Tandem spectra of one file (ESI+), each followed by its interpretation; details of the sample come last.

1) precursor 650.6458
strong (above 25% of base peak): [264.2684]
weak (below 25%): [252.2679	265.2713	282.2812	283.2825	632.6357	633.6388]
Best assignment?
Tentative: Cer 18:1;O2/24:0 (C42H83NO3, [M+H]+). (ceramide). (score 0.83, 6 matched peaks). Retention 10.7 min.
Annotated peaks: 632.6357 = C42H82NO2+ (loss of H2O); 264.2684 = C18H34N+; 252.2679 = C17H34N+

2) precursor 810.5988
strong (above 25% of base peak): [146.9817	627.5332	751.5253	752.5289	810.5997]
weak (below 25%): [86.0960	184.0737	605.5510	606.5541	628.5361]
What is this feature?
Ion formula C44H86NNaO8P+; adduct and structure open. Class: Glycerophospholipids. Retention 12.2 min.
Annotated peaks: 810.5997 = C44H86NNaO8P+ (precursor); 751.5253 = C41H77NaO8P+ (loss of C3H9N); 605.5510 = C39H73O4+; 146.9817 = C2H5NaO4P+; 86.0960 = C5H12N+

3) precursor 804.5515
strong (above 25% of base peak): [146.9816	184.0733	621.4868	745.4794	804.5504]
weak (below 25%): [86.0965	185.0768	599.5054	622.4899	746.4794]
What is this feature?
Ion formula C44H80NNaO8P+; adduct and structure open. Class: Glycerophospholipids. Retention 9.4 min.
Annotated peaks: 804.5504 = C44H80NNaO8P+ (precursor); 745.4794 = C41H71NaO8P+ (loss of C3H9N); 146.9816 = C2H5NaO4P+; 86.0965 = C5H12N+

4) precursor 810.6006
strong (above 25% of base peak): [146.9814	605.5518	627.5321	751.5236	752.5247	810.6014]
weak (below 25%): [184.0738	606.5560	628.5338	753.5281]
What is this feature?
Ion formula C44H86NNaO8P+; adduct and structure open. Class: Glycerophospholipids. Retention 12.1 min.
Annotated peaks: 810.6014 = C44H86NNaO8P+ (precursor); 751.5236 = C41H77NaO8P+ (loss of C3H9N); 146.9814 = C2H5NaO4P+

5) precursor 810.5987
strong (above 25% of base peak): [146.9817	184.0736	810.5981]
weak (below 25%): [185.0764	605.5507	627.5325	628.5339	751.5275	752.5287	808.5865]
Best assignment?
Ion formula C44H86NNaO8P+; adduct and structure open. Class: Glycerophospholipids. Retention 10.1 min.
Annotated peaks: 810.5981 = C44H86NNaO8P+ (precursor); 605.5507 = C39H73O4+; 146.9817 = C2H5NaO4P+

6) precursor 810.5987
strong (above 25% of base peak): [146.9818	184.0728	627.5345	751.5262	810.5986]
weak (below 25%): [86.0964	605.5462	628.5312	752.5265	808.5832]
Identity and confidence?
Ion formula C44H86NNaO8P+; adduct and structure open. Class: Glycerophospholipids. Retention 10.3 min.
Annotated peaks: 810.5986 = C44H86NNaO8P+ (precursor); 751.5262 = C41H77NaO8P+ (loss of C3H9N); 627.5345 = C41H71O4+ (loss of C3H15NNaO4P); 605.5462 = C37H74NaO4+; 146.9818 = C2H5NaO4P+; 86.0964 = C5H12N+

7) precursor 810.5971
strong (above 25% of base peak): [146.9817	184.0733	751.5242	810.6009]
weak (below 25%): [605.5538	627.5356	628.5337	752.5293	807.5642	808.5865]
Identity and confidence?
Ion formula C44H86NNaO8P+; adduct and structure open. Class: Glycerophospholipids. Retention 10.2 min.
Annotated peaks: 810.6009 = C44H86NNaO8P+ (precursor); 751.5242 = C41H77NaO8P+ (loss of C3H9N); 627.5356 = C41H71O4+ (loss of C3H15NNaO4P); 605.5538 = C42H71NO+•; 146.9817 = C2H5NaO4P+

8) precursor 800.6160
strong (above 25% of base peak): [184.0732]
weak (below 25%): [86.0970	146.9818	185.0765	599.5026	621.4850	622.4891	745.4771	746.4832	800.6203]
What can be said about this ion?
Likely formula C45H86NO8P ([M+H]+, ion C45H87NO8P+). Class: Glycerophospholipids. Retention 9.4 min.
Annotated peaks: 800.6203 = C45H87NO8P+ (precursor); 621.4850 = C34H70O7P+ (loss of C11H17NO)

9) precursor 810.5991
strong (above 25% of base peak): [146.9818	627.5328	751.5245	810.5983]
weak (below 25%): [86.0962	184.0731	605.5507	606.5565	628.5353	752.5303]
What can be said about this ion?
Ion formula C44H86NNaO8P+; adduct and structure open. Class: Glycerophospholipids. Retention 12.1 min.
Annotated peaks: 810.5983 = C44H86NNaO8P+ (precursor); 751.5245 = C41H77NaO8P+ (loss of C3H9N); 605.5507 = C39H73O4+; 146.9818 = C2H5NaO4P+; 86.0962 = C5H12N+

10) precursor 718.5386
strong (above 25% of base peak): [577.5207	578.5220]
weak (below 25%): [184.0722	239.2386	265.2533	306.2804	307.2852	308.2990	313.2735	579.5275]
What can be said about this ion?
Ion formula C39H77NO8P+; adduct and structure open. Class: Glycerophospholipids. Retention 12.2 min.
Annotated peaks: 577.5207 = C37H69O4+ (loss of C2H8NO4P); 313.2735 = C19H37O3+; 265.2533 = C18H33O+

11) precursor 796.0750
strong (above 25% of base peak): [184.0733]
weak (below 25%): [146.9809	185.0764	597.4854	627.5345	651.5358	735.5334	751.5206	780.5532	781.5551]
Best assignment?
Unknown. Retention 9.8 min.

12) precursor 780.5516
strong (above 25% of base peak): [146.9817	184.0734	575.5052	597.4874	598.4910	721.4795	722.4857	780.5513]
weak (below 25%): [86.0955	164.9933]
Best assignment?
Ion formula C42H80NNaO8P+; adduct and structure open. Class: Glycerophospholipids. Retention 12.1 min.
Annotated peaks: 780.5513 = C42H80NNaO8P+ (precursor); 721.4795 = C39H71NaO8P+ (loss of C3H9N); 597.4874 = C39H65O4+ (loss of C3H15NNaO4P); 146.9817 = C2H5NaO4P+; 86.0955 = C5H12N+

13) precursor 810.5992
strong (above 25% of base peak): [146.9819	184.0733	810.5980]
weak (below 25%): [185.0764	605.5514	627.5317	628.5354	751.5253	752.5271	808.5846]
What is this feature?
Ion formula C44H86NNaO8P+; adduct and structure open. Class: Glycerophospholipids. Retention 9.6 min.
Annotated peaks: 810.5980 = C44H86NNaO8P+ (precursor); 751.5253 = C41H77NaO8P+ (loss of C3H9N); 605.5514 = C39H73O4+; 146.9819 = C2H5NaO4P+

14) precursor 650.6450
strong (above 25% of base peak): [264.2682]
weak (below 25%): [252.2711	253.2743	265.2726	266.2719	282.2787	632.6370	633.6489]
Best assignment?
Head-group and chain ions give ceramide: Cer 18:1;O2/24:0, C42H83NO3, [M+H]+. Retention 10.7 min.
Annotated peaks: 282.2787 = C18H36NO+; 264.2682 = C18H34N+

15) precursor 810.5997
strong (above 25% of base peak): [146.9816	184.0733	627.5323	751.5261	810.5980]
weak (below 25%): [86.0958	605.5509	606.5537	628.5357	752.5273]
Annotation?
Ion formula C44H86NNaO8P+; adduct and structure open. Class: Glycerophospholipids. Retention 9.7 min.
Annotated peaks: 810.5980 = C44H86NNaO8P+ (precursor); 751.5261 = C41H77NaO8P+ (loss of C3H9N); 605.5509 = C39H73O4+; 146.9816 = C2H5NaO4P+; 86.0958 = C5H12N+

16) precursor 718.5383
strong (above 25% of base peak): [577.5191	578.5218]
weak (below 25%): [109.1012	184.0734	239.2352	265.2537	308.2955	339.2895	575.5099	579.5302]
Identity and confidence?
Ion formula C39H77NO8P+; adduct and structure open. Class: Glycerophospholipids. Retention 10.0 min.
Annotated peaks: 577.5191 = C37H69O4+ (loss of C2H8NO4P); 339.2895 = C21H39O3+; 308.2955 = C20H38NO+

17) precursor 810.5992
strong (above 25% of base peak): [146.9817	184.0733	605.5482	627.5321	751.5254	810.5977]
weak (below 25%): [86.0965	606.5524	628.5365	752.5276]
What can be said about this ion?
Ion formula C44H86NNaO8P+; adduct and structure open. Class: Glycerophospholipids. Retention 12.2 min.
Annotated peaks: 810.5977 = C44H86NNaO8P+ (precursor); 751.5254 = C41H77NaO8P+ (loss of C3H9N); 146.9817 = C2H5NaO4P+; 86.0965 = C5H12N+

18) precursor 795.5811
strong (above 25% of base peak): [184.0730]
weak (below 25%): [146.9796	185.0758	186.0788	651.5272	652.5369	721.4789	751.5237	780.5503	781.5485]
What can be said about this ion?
Not annotated. Retention 9.8 min.

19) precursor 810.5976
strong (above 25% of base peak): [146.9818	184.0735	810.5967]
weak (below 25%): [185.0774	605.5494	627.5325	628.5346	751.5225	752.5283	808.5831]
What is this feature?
Ion formula C44H86NNaO8P+; adduct and structure open. Class: Glycerophospholipids. Retention 10.1 min.
Annotated peaks: 810.5967 = C44H86NNaO8P+ (precursor); 751.5225 = C41H77NaO8P+ (loss of C3H9N); 146.9818 = C2H5NaO4P+

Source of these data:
Source given for the study: food metagenome
Acquired on: maXis
Preparation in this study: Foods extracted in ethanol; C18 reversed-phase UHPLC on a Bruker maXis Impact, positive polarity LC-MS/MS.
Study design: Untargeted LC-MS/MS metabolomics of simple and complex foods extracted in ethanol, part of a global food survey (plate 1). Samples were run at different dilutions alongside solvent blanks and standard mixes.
This injection: extract: ethanol; dose: 10x dilution; material: food; method: C18 RP-UHPLC, positive mode, maXis Impact
Study: FOOD Project - Plate 1
